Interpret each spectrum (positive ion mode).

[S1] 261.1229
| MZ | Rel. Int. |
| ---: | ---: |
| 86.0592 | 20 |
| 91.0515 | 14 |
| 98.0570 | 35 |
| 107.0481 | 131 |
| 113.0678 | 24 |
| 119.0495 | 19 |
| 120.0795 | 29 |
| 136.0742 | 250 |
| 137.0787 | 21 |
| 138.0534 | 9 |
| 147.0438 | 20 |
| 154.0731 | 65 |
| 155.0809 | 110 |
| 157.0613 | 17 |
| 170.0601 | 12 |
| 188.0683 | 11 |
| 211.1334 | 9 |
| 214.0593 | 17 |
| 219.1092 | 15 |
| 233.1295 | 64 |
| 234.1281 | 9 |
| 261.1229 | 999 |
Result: Formula C14H16N2O3, ion [M+H]+. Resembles cyclo(tyrosyl-prolyl) (O=C1C(Cc2ccc(O)cc2)N=C(O)C2CCCN12) but not peak for peak; possibly an isomer. Belongs to Organic acids and derivatives / Carboxylic acids and derivatives. Retention 87 s.

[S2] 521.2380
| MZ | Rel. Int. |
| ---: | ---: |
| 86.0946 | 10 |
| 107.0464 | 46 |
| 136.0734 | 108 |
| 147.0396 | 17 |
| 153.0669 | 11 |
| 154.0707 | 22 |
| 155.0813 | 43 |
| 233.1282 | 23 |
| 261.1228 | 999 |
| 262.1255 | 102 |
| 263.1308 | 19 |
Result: Ion formula C28H33N4O6+; adduct and structure open. Class: Carboxylic acids and derivatives. (p = 1.00). Retention 89 s.

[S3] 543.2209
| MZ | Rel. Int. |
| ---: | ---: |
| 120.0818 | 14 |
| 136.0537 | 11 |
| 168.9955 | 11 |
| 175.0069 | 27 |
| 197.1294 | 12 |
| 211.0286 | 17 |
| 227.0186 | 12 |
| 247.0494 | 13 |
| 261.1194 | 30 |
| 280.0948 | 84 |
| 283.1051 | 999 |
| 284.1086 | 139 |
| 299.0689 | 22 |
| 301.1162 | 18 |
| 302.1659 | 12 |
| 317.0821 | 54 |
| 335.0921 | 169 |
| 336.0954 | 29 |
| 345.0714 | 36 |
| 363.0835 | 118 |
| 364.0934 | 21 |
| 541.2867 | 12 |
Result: Ion formula C28H32N4NaO6+; adduct and structure open. Class: Carboxylic acids and derivatives. (p = 0.98). Retention 91 s.

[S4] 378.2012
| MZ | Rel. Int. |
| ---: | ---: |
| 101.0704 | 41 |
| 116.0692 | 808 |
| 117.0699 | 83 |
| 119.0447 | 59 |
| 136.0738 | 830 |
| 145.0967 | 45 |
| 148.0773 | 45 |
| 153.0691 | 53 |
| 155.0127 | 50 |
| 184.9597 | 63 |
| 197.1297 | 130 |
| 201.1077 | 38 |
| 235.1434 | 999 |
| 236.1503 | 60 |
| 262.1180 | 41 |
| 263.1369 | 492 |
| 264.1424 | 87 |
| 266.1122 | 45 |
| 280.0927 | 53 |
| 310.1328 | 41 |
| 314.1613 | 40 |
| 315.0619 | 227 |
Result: Ion C19H28N3O5+, likely [M+H]+ of C19H27N3O5; structure open. Class: Carboxylic acids and derivatives. (p = 0.94). Retention 94 s.
Chance of each structure for C19H27N3O5 [M+H]+: Tyr-Val-Pro, CC(C)C(NC(=O)C(N)Cc1ccc(O)cc1)C(=O)N1CCCC1C(=O)O: 0.14; Val-Tyr-Pro, CC(C)C(N)C(=O)NC(Cc1ccc(O)cc1)C(=O)N1CCCC1C(=O)O: 0.07; none of these: 0.79

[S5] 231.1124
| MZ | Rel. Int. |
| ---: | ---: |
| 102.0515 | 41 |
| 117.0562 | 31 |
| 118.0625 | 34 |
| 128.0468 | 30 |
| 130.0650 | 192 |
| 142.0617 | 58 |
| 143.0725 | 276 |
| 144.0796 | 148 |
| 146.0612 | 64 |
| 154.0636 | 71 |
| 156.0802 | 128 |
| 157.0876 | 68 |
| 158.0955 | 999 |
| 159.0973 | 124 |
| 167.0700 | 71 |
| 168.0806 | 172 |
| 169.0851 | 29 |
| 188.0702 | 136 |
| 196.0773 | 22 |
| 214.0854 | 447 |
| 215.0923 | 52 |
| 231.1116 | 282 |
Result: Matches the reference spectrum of Tetrahydroharman-3-carboxylic acid. Formula C13H14N2O2, ion [M+H]+, structure CC1NC(C(=O)O)Cc2c1[nH]c1ccccc21. (Alkaloids and derivatives > Harmala alkaloids). Retention 98 s.

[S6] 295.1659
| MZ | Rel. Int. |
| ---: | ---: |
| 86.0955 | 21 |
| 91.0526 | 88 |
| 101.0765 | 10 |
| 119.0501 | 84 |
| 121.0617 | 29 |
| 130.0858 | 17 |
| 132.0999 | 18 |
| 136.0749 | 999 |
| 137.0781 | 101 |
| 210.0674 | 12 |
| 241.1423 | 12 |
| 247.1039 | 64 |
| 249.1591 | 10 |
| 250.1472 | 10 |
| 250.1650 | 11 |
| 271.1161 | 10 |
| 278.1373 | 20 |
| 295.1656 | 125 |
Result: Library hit: H-Tyr-Leu-OH; C15H22N2O4; [M+H]+; CC(C)CC(NC(=O)C(N)Cc1ccc(O)cc1)C(=O)O. The isomer H-Tyr-Ile-OH (CCC(C)C(NC(=O)C(N)Cc1ccc(O)cc1)C(=O)O) fits about as well. Class: Organic acids and derivatives / Carboxylic acids and derivatives. Retention 102 s.

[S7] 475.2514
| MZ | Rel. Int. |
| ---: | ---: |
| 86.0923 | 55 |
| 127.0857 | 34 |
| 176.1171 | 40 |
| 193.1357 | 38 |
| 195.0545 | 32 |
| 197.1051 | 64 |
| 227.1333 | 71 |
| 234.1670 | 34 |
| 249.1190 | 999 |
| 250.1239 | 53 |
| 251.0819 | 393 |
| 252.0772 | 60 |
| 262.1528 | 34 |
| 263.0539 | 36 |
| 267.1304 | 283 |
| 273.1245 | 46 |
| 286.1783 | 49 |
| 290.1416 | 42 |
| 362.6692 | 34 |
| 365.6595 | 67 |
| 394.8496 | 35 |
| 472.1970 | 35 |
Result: Ion formula C22H36N4NaO6+; adduct and structure open. (p = 0.95). Retention 111 s.

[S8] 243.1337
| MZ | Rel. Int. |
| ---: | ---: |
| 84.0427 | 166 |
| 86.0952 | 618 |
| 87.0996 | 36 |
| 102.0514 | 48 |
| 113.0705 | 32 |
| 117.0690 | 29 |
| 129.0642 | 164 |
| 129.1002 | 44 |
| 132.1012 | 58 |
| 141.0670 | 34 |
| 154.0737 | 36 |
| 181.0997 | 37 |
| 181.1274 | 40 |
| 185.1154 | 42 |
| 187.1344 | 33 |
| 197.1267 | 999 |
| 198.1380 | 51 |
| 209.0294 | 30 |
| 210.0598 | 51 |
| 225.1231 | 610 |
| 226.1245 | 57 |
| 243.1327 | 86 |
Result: Ion C11H19N2O4+, likely [M+H]+ of C11H18N2O4; structure open. Class: Carboxylic acids and derivatives. (p = 0.81). Retention 112 s.
Chance of each structure for C11H18N2O4 [M+H]+: 3-(5-butan-2-yl-3,6-dioxopiperazin-2-yl)propanoic acid, CCC(C)C1NC(=O)C(CCC(=O)O)NC1=O: 0.07; PyroglutamylIsoleucine, CCC(C)C(NC(=O)C1CCC(=O)N1)C(=O)O: 0.06; Pyroglutamylleucine, CC(C)CC(NC(=O)C1CCC(=O)N1)C(=O)O: 0.05; none of these: 0.82

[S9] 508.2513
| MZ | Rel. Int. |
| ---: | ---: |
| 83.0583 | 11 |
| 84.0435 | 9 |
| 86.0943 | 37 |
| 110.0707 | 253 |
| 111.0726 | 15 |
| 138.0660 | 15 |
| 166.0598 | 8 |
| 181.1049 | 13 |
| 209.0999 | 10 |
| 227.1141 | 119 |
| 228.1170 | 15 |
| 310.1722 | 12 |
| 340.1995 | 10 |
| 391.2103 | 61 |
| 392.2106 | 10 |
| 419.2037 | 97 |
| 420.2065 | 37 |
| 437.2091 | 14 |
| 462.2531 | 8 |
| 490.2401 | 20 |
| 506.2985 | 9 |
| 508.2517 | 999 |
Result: Ion C22H34N7O7+, likely [M+H]+ of C22H33N7O7; structure open. Class: Polypeptides. (p = 0.92). Retention 123 s.
Chance of each structure for C22H33N7O7 [M+H]+: CCC(C)C(NC(=O)CNC(=O)C1CCC(=O)N1)C(=O)NC(Cc1cnc[nH]1)C(=O)NC(C)C(=O)O (in silico): 0.21; none of these: 0.79

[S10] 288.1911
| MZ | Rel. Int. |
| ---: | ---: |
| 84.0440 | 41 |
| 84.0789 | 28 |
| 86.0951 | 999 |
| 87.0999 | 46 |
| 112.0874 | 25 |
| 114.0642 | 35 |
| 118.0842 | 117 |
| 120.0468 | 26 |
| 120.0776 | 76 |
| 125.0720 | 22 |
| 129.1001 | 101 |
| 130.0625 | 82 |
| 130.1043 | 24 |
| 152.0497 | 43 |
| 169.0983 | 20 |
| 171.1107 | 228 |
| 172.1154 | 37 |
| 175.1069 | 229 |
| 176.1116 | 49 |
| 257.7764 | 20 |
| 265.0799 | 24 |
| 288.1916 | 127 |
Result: Ion C13H26N3O4+, likely [M+H]+ of C13H25N3O4; structure open. Class: Polypeptides. (p = 0.97). Retention 127 s.
Chance of each structure for C13H25N3O4 [M+H]+: Leu-Gly-Val, CC(C)CC(N)C(=O)NCC(=O)NC(C(=O)O)C(C)C: 0.28; Ile-Gly-Val, CCC(C)C(N)C(=O)NCC(=O)NC(C(=O)O)C(C)C: 0.17; none of these: 0.55

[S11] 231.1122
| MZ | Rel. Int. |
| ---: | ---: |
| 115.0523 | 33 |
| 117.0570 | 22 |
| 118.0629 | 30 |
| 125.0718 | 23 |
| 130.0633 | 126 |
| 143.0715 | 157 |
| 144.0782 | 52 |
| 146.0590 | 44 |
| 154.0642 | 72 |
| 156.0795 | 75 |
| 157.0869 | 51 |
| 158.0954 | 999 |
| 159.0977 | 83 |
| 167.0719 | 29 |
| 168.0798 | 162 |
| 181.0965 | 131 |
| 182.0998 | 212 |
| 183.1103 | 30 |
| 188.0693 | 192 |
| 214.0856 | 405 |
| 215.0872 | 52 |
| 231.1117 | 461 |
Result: Formula C13H14N2O2, ion [M+H]+. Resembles Tetrahydroharman-3-carboxylic acid (c1cccc2c3c([nH]c12)C(C)NC(C(=O)O)C3) but not peak for peak; possibly an isomer. (Harmala alkaloids). Retention 131 s.

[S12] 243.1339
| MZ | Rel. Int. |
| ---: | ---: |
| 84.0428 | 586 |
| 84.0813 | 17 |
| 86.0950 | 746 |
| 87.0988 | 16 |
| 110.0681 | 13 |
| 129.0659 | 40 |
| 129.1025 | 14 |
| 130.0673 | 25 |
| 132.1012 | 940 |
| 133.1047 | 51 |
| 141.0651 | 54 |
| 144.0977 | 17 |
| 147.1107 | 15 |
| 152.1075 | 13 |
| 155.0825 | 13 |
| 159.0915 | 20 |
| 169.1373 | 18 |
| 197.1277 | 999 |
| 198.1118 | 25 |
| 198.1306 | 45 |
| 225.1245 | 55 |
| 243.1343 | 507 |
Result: Ion C11H19N2O4+, likely [M+H]+ of C11H18N2O4; structure open. (p = 0.82). Retention 138 s.
Chance of each structure for C11H18N2O4 [M+H]+: 3-(5-butan-2-yl-3,6-dioxopiperazin-2-yl)propanoic acid, CCC(C)C1NC(=O)C(CCC(=O)O)NC1=O: 0.07; PyroglutamylIsoleucine, CCC(C)C(NC(=O)C1CCC(=O)N1)C(=O)O: 0.06; Pyroglutamylleucine, CC(C)CC(NC(=O)C1CCC(=O)N1)C(=O)O: 0.05; none of these: 0.82

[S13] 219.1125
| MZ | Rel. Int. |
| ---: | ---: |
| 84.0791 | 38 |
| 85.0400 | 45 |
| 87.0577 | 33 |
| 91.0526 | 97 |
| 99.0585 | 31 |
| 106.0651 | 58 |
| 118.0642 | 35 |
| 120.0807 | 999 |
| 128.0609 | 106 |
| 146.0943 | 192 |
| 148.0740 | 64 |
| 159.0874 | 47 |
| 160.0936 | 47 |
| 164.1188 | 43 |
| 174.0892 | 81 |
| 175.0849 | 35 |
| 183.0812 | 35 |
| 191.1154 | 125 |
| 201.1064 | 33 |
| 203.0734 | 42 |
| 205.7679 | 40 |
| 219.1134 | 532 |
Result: Ion formula C12H15N2O2+; adduct and structure open. Class: Carboxylic acids and derivatives. (p = 1.00). Retention 138 s.
Chance of each structure for C12H14N2O2 [M+H]+: Cyclo(L-Phe-Ala), CC1NC(=O)C(Cc2ccccc2)NC1=O: 0.46; none of these: 0.54

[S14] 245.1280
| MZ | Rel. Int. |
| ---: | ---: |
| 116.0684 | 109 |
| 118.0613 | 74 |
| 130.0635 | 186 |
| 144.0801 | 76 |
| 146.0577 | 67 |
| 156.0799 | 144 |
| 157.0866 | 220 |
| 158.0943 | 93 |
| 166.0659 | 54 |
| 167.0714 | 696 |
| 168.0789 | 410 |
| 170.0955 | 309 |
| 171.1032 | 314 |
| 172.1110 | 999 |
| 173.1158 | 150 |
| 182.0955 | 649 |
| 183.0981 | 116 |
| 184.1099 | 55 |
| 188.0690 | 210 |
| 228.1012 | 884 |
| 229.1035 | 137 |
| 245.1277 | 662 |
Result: Ion formula C14H17N2O2+; adduct and structure open. (p = 1.00). Retention 140 s.

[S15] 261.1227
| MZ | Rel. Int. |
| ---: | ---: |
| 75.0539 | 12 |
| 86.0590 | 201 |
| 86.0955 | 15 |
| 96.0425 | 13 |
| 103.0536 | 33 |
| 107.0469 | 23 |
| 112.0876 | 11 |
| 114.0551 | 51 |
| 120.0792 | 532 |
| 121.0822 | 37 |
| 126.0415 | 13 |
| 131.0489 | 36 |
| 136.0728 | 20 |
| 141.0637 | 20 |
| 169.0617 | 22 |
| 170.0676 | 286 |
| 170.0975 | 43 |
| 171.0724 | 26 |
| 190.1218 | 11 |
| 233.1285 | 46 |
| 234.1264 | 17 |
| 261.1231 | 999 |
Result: [M+H]+ of C14H16N2O3. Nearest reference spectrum cyclo(Phe-4-Hyp), O=C1C(Cc2ccccc2)NC(=O)C2CC(O)CN12; the fit is partial, so an isomer is as likely. Retention 141 s.

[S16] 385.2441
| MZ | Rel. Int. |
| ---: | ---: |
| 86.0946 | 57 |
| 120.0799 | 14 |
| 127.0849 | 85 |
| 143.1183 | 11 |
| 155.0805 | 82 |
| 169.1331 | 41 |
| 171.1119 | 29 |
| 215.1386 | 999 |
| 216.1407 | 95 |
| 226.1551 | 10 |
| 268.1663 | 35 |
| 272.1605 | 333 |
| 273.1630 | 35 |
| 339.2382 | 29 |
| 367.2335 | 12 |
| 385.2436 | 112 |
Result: Ion C18H33N4O5+, likely [M+H]+ of C18H32N4O5; structure open. Class: Polypeptides. (p = 0.99). Retention 142 s.
Chance of each structure for C18H32N4O5 [M+H]+: CCC(C)C(N)C(=O)NCC(=O)N1CCCC1C(=O)NC(C(=O)O)C(C)C (in silico): 0.11; CC(C)CC(N)C(=O)NCC(=O)N1CCCC1C(=O)NC(C(=O)O)C(C)C (in silico): 0.11; none of these: 0.78

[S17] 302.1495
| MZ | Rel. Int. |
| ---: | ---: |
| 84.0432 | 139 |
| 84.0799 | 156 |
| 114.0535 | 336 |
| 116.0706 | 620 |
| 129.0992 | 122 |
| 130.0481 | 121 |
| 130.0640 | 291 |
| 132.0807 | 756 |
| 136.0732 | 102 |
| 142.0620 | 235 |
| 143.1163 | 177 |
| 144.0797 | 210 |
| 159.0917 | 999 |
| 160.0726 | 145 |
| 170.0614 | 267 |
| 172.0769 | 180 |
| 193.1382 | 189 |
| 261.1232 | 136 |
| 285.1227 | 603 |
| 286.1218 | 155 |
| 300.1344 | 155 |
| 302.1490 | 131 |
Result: [M+H]+ of C16H19N3O3: trp-pro, NC(Cc1c[nH]c2ccccc12)C(=O)N1CCCC1C(=O)O, or an isomer much like it. (p = 0.97). Retention 144 s.
Chance of each structure for C16H19N3O3 [M+H]+: trp-pro, NC(Cc1c[nH]c2ccccc12)C(=O)N1CCCC1C(=O)O: 0.97; none of these: 0.03

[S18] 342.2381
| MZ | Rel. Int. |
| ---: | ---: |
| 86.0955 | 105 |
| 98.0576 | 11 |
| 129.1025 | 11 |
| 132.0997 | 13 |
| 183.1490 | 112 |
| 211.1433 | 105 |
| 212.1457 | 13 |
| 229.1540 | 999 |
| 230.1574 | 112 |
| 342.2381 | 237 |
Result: C17H31N3O4, seen as [M+H]+. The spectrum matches diprotin A, CCC(C)C(N)C(=O)N1CCCC1C(=O)NC(C(=O)O)C(C)CC (MSI level 2). Isomers are not excluded. Belongs to Organic acids and derivatives > Carboxylic acids and derivatives. Retention 147 s.

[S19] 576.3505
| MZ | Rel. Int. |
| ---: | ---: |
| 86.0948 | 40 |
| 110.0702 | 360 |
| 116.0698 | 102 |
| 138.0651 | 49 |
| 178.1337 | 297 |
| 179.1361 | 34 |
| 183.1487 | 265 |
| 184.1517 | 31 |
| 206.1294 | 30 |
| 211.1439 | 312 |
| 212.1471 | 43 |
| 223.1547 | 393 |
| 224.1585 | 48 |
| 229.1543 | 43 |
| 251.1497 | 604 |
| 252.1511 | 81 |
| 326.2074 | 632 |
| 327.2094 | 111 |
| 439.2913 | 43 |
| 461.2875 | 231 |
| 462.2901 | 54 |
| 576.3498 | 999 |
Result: Ion C28H46N7O6+, likely [M+H]+ of C28H45N7O6; structure open. (p = 1.00). Retention 150 s.
Chance of each structure for C28H45N7O6 [M+H]+: CC(C)CC(NC(=O)C1CCCN1C(=O)C(CC(C)C)NC(=O)C(N)Cc1cnc[nH]1)C(=O)N1CCCC1C(=O)O: 0.13; CCC(C)C(NC(=O)C1CCCN1C(=O)C(NC(=O)C(N)Cc1cnc[nH]1)C(C)CC)C(=O)N1CCCC1C(=O)O (in silico): 0.04; CCC(C)C(NC(=O)C(N)Cc1cnc[nH]1)C(=O)N1CCCC1C(=O)NC(CC(C)C)C(=O)N1CCCC1C(=O)O (in silico): 0.03; none of these: 0.80

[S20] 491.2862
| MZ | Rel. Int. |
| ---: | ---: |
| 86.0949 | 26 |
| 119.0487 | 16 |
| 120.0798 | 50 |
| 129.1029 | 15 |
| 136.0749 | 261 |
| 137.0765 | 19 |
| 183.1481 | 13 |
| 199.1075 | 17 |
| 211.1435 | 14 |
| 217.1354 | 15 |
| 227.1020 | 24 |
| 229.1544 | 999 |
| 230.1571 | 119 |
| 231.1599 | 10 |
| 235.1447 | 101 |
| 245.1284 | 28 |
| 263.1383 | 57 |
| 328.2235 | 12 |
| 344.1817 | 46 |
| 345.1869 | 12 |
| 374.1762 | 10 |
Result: Ion C25H39N4O6+, likely [M+H]+ of C25H38N4O6; structure open. Class: Carboxylic acids and derivatives. (p = 0.97). Retention 152 s.
Chance of each structure for C25H38N4O6 [M+H]+: tyrosyl-l-valyl-l-prolyl-l-leucine, CC(C)CC(NC(=O)C1CCCN1C(=O)C(NC(=O)C(N)Cc1ccc(O)cc1)C(C)C)C(=O)O: 0.46; CCC(C)C(NC(=O)C1CCCN1C(=O)C(NC(=O)C(N)Cc1ccc(O)cc1)C(C)C)C(=O)O (in silico): 0.09; none of these: 0.45

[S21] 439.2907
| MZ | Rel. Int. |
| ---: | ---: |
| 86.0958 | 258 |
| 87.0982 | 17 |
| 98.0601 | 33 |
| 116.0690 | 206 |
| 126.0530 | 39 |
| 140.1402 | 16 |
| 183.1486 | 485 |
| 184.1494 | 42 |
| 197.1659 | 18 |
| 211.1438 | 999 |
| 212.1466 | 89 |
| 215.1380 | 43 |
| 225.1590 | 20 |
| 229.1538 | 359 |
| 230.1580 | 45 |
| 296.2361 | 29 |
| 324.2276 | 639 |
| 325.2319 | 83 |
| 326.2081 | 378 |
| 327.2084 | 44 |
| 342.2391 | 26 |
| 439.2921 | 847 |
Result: Ion C22H39N4O5+, likely [M+H]+ of C22H38N4O5; structure open. Class: Polypeptides. (p = 0.98). Retention 156 s.
Chance of each structure for C22H38N4O5 [M+H]+: CC(C)CC(N)C(=O)N1CCCC1C(=O)NC(CC(C)C)C(=O)N1CCCC1C(=O)O (in silico): 0.07; CCC(C)C(N)C(=O)N1CCCC1C(=O)NC(CC(C)C)C(=O)N1CCCC1C(=O)O (in silico): 0.04; CCC(C)C(NC(=O)C1CCCN1C(=O)C(N)CC(C)C)C(=O)N1CCCC1C(=O)O (in silico): 0.03; none of these: 0.86

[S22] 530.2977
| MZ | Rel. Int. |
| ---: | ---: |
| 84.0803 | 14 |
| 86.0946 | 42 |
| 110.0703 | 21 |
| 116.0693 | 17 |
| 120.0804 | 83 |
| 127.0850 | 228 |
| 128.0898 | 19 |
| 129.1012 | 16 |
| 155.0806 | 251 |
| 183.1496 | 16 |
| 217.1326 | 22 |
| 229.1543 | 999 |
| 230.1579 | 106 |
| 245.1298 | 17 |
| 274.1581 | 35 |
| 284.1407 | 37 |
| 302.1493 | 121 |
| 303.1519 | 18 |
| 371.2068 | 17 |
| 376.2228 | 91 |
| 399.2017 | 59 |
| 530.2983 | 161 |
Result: Ion C27H40N5O6+, likely [M+H]+ of C27H39N5O6; structure open. (p = 0.98). Retention 163 s.
Chance of each structure for C27H39N5O6 [M+H]+: CCC(C)C(NC(=O)C1CCCN1C(=O)C(Cc1ccccc1)NC(=O)C1CCCN1C(=O)CN)C(=O)O: 0.49; CC(C)CC(NC(=O)C1CCCN1C(=O)C(Cc1ccccc1)NC(=O)C1CCCN1C(=O)CN)C(=O)O: 0.21; none of these: 0.30

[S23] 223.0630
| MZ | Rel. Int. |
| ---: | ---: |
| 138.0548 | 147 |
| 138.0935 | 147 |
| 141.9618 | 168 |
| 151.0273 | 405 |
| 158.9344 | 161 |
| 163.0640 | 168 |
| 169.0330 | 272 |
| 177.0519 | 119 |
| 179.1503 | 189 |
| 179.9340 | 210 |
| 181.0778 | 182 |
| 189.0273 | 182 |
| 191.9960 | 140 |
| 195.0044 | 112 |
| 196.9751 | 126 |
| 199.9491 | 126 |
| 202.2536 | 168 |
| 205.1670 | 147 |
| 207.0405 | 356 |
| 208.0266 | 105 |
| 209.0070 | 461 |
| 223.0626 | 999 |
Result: Unassigned. Retention 201 s.

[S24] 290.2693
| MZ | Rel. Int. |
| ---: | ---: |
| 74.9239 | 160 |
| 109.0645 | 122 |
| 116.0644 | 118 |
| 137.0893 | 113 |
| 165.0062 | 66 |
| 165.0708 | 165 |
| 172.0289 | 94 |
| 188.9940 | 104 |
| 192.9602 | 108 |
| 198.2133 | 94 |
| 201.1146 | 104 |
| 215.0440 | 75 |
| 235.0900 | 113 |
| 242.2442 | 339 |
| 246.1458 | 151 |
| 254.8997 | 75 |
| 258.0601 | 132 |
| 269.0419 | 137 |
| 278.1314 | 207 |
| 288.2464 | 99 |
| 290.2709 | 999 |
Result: Unknown. Retention 206 s.

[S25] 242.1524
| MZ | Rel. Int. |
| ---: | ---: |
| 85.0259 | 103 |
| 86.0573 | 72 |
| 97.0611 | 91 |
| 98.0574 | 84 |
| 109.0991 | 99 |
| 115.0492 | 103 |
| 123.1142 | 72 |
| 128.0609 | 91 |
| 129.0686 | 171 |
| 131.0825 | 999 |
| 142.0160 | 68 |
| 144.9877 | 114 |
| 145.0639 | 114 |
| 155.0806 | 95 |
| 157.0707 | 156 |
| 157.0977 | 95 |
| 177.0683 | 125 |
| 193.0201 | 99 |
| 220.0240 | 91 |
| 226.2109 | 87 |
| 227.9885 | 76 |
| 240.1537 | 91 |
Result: Not annotated. Retention 209 s.

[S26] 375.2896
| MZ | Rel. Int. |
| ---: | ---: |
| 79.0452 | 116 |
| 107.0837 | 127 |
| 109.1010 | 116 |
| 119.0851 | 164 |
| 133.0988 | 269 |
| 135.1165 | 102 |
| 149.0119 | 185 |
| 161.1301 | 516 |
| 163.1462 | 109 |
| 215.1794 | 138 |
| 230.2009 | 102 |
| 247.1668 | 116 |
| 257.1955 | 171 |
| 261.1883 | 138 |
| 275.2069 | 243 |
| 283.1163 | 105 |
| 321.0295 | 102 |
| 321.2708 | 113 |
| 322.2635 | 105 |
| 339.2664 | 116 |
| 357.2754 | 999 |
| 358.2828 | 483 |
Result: Ion formula C24H39O3+; adduct and structure open. Class: Steroids and steroid derivatives. (p = 1.00). Retention 219 s.

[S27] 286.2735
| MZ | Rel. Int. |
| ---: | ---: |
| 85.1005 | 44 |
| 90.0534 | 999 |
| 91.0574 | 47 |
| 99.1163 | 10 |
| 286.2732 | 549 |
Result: Ion formula C17H36NO2+; adduct and structure open. (p = 0.99). Retention 265 s.

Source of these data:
Study organism: Homo sapiens
Instrument: maXis
Run details: material: culture supernatant; setting: anaerobic; extract: SPE, 100% methanol elution; strain: Bifidobacterium sp. MSTE12; method: C18 reverse phase, positive ESI, maXis Impact HD; medium: reinforced clostridial medium
Study: HMP cultures full set
Accession: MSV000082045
